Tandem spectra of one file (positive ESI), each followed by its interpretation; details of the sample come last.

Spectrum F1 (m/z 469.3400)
Tall, >20%	188.0708 [C11H10NO2+] 159.0916 [C10H11N2+] 205.0973 [C11H13N2O2+]
Medium, 5-20%	146.0601 [C9H8NO+] 189.0742 130.0654 [C9H8N+] 155.0103
Short, <5%	206.1014 160.0953 184.0734 423.3367 132.0807 95.0853 81.0701 187.0861 170.0599 69.0702 86.0965 109.1012 144.0809 104.1070 98.9839
Annotation: C29H45N2O3+; most likely C29H44N2O3 as [M+H]+. No structure assigned. Likely class: Carboxylic acids and derivatives. Retention 345 s.

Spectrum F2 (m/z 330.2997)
Tall, >20%	299.2571 [C18H35O3+] 141.1275 [C9H17O+] 81.0700 [C6H9+] 97.1012 [C7H13+] 71.0858 [C5H11+] 57.0703 [C4H9+] 83.0856 [C6H11+] 95.0855 [C7H11+] 69.0702 [C5H9+] 123.1169 [C9H15+] 263.2365 [C18H31O+] 109.1012 [C8H13+] 111.1168 [C8H15+] 245.2259 [C18H29+] 300.2606 133.1013 [C10H13+] 67.0545 [C5H7+] 121.1013 [C9H13+]
Medium, 5-20%	107.0855 [C8H11+] 135.1169 [C10H15+] 147.1168 [C11H15+] 149.1325 [C11H17+]
Annotation: C19H40NO3+; most likely C19H36O3 as [M+NH4]+. No structure assigned. Retention 346 s.

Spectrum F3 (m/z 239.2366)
Tall, >20%	57.0704 [C4H9+] 71.0858 [C5H11+] 95.0855 [C7H11+] 85.1012 [C6H13+] 81.0700 [C6H9+] 67.0546 [C5H7+] 109.1012 [C8H13+] 83.0856 [C6H11+]
Medium, 5-20%	69.0702 [C5H9+] 55.0547 [C4H7+] 97.1012 [C7H13+] 123.1170 [C9H15+] 58.0737
Short, <5%	72.0891 96.0888 111.1169 110.1059 82.0740 86.1052 200.0960 198.2243 159.0686
Annotation: Composition C16H31O+; not identified further. Likely class: Fatty Acyls. Retention 350 s.

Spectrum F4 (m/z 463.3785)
Tall, >20%	165.0910 [C10H13O2+] 166.0944 427.3554 [C29H47O2+]
Medium, 5-20%	445.3646 [C29H49O3+] 205.1220 [C13H17O2+] 69.0702 [C5H9+] 164.0831 [C10H12O2+•] 444.3601 83.0856 [C6H11+] 428.3586 177.0910 [C11H13O2+] 95.0855 [C7H11+] 426.3478 81.0700 [C6H9+] 191.1067 [C12H15O2+] 149.0962 [C10H13O+] 97.1011 [C7H13+] 57.0703 [C4H9+]
Short, <5%	109.1013 [C8H13+] 446.3788 163.1138 203.1098
Annotation: Composition C29H51O4+; not identified further. Likely class: Prenol lipids. Retention 352 s.

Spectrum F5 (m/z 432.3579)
Tall, >20%	414.3494 [C26H44N3O+] 120.0809 [C8H10N+] 151.0755 [C9H11O2+] 165.0910 [C10H13O2+] 166.0885 415.3528 191.1068 [C12H15O2+] 119.0858 [C9H11+] 150.0678 [C9H10O2+•]
Medium, 5-20%	432.3593 [C26H46N3O2+ (precursor)] 164.0836 [C10H12O2+•] 135.0806 [C9H11O+] 106.0657 [C7H8N+] 121.0859 167.0924 95.0864 [C7H11+] 57.0707 [C4H9+] 152.0822 [C7H10N3O+] 69.0706 [C5H9+] 109.1024 [C8H13+] 81.0705 [C6H9+]
Short, <5%	205.1245
Annotation: C26H46N3O2+ fits the precursor and fragments; [M+H]+ of C26H45N3O2. Structure not assigned. Retention 355 s.

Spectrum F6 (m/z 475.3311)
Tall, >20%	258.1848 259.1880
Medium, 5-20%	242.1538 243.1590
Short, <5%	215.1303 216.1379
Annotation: No confident match or formula. Retention 358 s.

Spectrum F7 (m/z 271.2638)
Tall, >20%	271.2627 [C17H35O2+ (precursor)] 57.0704 [C4H9+] 103.0754 [C5H11O2+] 165.0108 174.0089 71.0858 [C5H11+] 69.0702 [C5H9+]
Medium, 5-20%	83.0856 [C6H11+] 85.1012 [C6H13+] 117.0912 [C6H13O2+] 97.1012 [C7H13+] 254.2476 147.0001 55.0551 [C4H7+] 81.0709 [C6H9+] 95.0866 [C7H11+] 109.1025 [C8H13+] 97.0659 [C6H9O+] 107.0867 [C8H11+] 111.0813 [C7H11O+] 67.0549 [C5H7+] 135.1182
Annotation: C17H35O2+; most likely C17H34O2 as [M+H]+. No structure assigned. Likely class: Fatty Acyls. Retention 370 s.

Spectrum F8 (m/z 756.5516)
Tall, >20%	184.0736 [C5H15NO4P+] 756.5602 [C42H79NO8P+ (precursor)]
Medium, 5-20%	86.0974 [C5H12N+] 89.0601
Short, <5%	57.0708 [C4H9+] 71.0862 502.3473 269.2094 59.0501 83.0861 80.8758 286.0384 85.0260
Annotation: Lipid: PC 34:3 (C42H78NO8P, [M+H]+). Retention 382 s.

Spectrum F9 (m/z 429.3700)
Tall, >20%	165.0910 [C10H13O2+] 429.3728 [C29H49O2+ (precursor)] 163.1116 [C11H15O+]
Medium, 5-20%	57.0703 [C4H9+] 191.1069 [C12H15O2+] 71.0857 [C5H11+] 149.0964 [C10H13O+] 205.1230 [C13H17O2+] 177.0911 [C11H13O2+] 166.0945 81.0700 [C6H9+] 85.1012 [C6H13+] 95.0855 [C7H11+] 175.1142 109.1025 [C8H13+]
Short, <5%	219.1414 69.0706 [C5H9+] 201.1302 97.1020 233.1564 189.1303
Annotation: Composition C29H49O2+; not identified further. Likely class: Prenol lipids. Retention 393 s.
Possible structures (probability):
- 0.12 Cc1c(C)c2c(c(C)c1O)C=CC(C)(CCCC(C)CCCC(C)CCCC(C)C)O2 as [M+H]+
- 0.09 Tocopherylquinone, CC1=C(C)C(=O)C(CCC(C)(O)CCCC(C)CCCC(C)CCCC(C)C)=C(C)C1=O as [M+H-H2O]+
- 0.04 Cc1c(C)c2c(c(C)c1O)CCC(C)(CCCC(C)CCCC(C)CCCC(C)(C)O)O2 as [M+H-H2O]+
- 0.03 13-hydroxy-alpha-tocopherol, Cc1c(C)c2c(c(C)c1O)CCC(C)(CCCC(C)CCCC(C)CCCC(C)CO)O2 as [M+H-H2O]+
- 0.72 something else

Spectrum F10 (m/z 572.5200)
Tall, >20%	282.2784 [C18H36NO+] 60.0448 [C2H6NO+] 264.2680 [C18H34N+] 554.5139 [C34H68NO4+] 300.2889 [C18H38NO2+] 283.2819 555.5177
Medium, 5-20%	252.2681 [C17H34N+] 86.0600 [C4H8NO+] 265.2770 536.5066 [C34H66NO3+] 265.2547 [C18H33O+] 83.0857 [C6H11+] 81.0701 [C6H9+] 270.2784 [C17H36NO+] 301.2921 272.2582 [C16H34NO2+] 95.0855 [C7H11+] 67.0546 [C5H7+] 97.1012 [C7H13+] 90.0549 [C3H8NO2+] 69.0701 [C5H9+]
Annotation: C34H70NO5+; most likely C34H69NO5 as [M+H]+. No structure assigned. Likely class: Sphingolipids. Retention 412 s.

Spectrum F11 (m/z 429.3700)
Tall, >20%	165.0910 [C10H13O2+] 164.0832 [C10H12O2+•]
Medium, 5-20%	429.3727 [C29H49O2+ (precursor)] 205.1224 [C13H17O2+] 163.1117 [C11H15O+] 166.0944 57.0703 [C4H9+] 71.0858 [C5H11+] 177.0912 [C11H13O2+]
Short, <5%	191.1066 [C12H15O2+] 149.0963 [C10H13O+] 175.1124 85.1013 219.1378 95.0855 137.0964 136.0885
Annotation: Composition C29H49O2+; not identified further. Likely class: Prenol lipids. Retention 429 s.
Possible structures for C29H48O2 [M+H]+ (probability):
- 0.26 Cc1c(C)c2c(c(C)c1O)CCC(C)(C=CCC(C)CCCC(C)CCCC(C)C)O2
- 0.74 something else

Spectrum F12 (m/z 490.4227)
Tall, >20%	207.1018 [C12H15O3+] 165.0910 [C10H13O2+]
Medium, 5-20%	208.1051 473.3995 57.0704 [C4H9+] 69.0702 [C5H9+] 97.1012 [C7H13+] 83.0856 [C6H11+] 149.0963 [C10H13O+] 111.1170 [C8H15+]
Short, <5%	71.0858 [C5H11+] 363.1709 474.4029 147.0805 [C10H11O+] 85.1013 [C6H13+] 153.0912 [C9H13O2+] 307.1097 166.0945 431.3874 [C29H51O2+] 447.3469 135.0810 [C9H11O+] 195.1021 [C11H15O3+]
Annotation: Neutral formula C31H52O3 ([M+NH4]+); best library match alpha-TOCHOPHERYL ACETATE, SMILES CC(=O)Oc1c(C)c(C)c2c(c1C)CCC(C)(CCCC(C)CCCC(C)CCCC(C)C)O2. Chain, branch and double-bond positions are not determined. Belongs to Lipids and lipid-like molecules / Prenol lipids. Retention 436 s.

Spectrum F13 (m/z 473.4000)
Tall, >20%	207.1017 [C12H15O3+] 165.0911 [C10H13O2+]
Medium, 5-20%	430.3810 208.1052 431.3847 363.1720 164.0833 69.0702 [C5H9+] 147.0804 [C10H11O+] 57.0703 [C4H9+] 166.0945 97.1012 [C7H13+] 307.1085 83.0857 [C6H11+] 149.0963 [C10H13O+] 251.0468 111.1169 [C8H15+] 71.0858 [C5H11+]
Short, <5%	85.1012 [C6H13+] 153.0910 [C9H13O2+] 432.3899 447.3485
Annotation: alpha-TOCHOPHERYL ACETATE, C31H52O3, [M+H]+, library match (level 2). SMILES CC(=O)Oc1c(C)c(C)c2c(c1C)CCC(C)(CCCC(C)CCCC(C)CCCC(C)C)O2 Chain, branch and double-bond positions are not determined. Compound class: Lipids and lipid-like molecules / Prenol lipids. Retention 440 s.

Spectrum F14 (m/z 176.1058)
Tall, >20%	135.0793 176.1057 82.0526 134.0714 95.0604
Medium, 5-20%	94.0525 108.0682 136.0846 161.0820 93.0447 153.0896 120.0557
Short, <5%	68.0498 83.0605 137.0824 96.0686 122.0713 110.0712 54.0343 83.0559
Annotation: Unassigned. Retention 444 s.

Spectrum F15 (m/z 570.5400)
Tall, >20%	552.5357 [C35H70NO3+] 284.2937 [C18H38NO+] 60.0448 [C2H6NO+] 266.2838 [C18H36N+] 95.0855 [C7H11+] 553.5398 83.0857 [C6H11+] 81.0700 [C6H9+] 97.1014 [C7H13+] 534.5263 [C35H68NO2+] 69.0703 [C5H9+] 109.1012 [C8H13+]
Medium, 5-20%	268.2634 [C17H34NO+] 285.2968 67.0546 [C5H7+] 111.1181 [C8H15+] 57.0707 [C4H9+] 71.0864 [C5H11+] 70.0660 [C4H8N+] 55.0551 [C4H7+] 254.2886 123.1184
Annotation: C35H72NO4+; most likely C35H71NO4 as [M+H]+. No structure assigned. Likely class: Sphingolipids. Retention 446 s.

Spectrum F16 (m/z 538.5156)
Tall, >20%	264.2681 [C18H34N+] 265.2716
Medium, 5-20%	282.2781 [C18H36NO+] 252.2684 [C17H34N+]
Short, <5%	82.0652 [C5H8N+] 520.5101 [C34H66NO2+] 236.2366 283.2824 81.0706 [C6H9+]
Annotation: Cer 18:1;O2/16:0, C34H67NO3, [M+H]+ (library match). Belongs to ceramide. Retention 458 s.

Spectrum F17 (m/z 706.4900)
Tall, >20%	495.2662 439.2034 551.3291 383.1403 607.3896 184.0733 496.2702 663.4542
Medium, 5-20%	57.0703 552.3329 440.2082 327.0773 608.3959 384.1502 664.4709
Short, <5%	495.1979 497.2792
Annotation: Not annotated. Retention 462 s.

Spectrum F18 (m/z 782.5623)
Tall, >20%	184.0735 146.9819 [C2H5NaO4P+] 86.0965 [C5H12N+]
Short, <5%	124.9999 599.5004 95.0855 57.0704 81.0700
Annotation: Composition C42H82NNaO8P+; not identified further. Likely class: Glycerophospholipids. Retention 466 s.

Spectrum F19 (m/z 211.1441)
Tall, >20%	211.1443 [C11H19N2O2+ (precursor)] 86.0965 [C5H12N+] 70.0655 [C4H8N+]
Medium, 5-20%	88.0765 193.9326 183.1507 [C10H19N2O+] 98.0608 [C5H8NO+] 81.0706 194.1203 195.0781 138.1289 [C9H16N+]
Short, <5%	188.9260 200.9213 83.0859 95.0860 205.9299 170.9159 102.0102 87.1005 91.0174
Annotation: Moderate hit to Cyclo(proline-leucine), CC(C)CC1N=C(O)C2CCCN2C1=O; C11H18N2O2 as [M+H]+. The formula is firmer than the structure. Compound class: Carboxylic acids and derivatives. Retention 530 s.

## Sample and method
Species: Mus musculus
Instrument: Q Exactive
Time: age 11 weeks
Treatment: air (control)
Material: feces
Genotype: Ldlr knockout
Method: RPLC positive mode Q Exactive
Medium: high-fat diet
Health: healthy
Data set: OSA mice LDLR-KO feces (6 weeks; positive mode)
